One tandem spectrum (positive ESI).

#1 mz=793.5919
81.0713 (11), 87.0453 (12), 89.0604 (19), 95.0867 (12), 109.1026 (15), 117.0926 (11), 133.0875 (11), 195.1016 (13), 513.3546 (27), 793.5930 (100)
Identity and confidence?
No annotation. Elutes at 7.4 min.

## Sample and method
Source given for the study: environmental samples
MS platform: Q-Exactive
Preparation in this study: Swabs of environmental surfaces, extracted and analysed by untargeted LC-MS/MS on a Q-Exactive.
Setting: human habitat
Material: environmental swab
Project: MS Human Habitat Group 2
Keywords: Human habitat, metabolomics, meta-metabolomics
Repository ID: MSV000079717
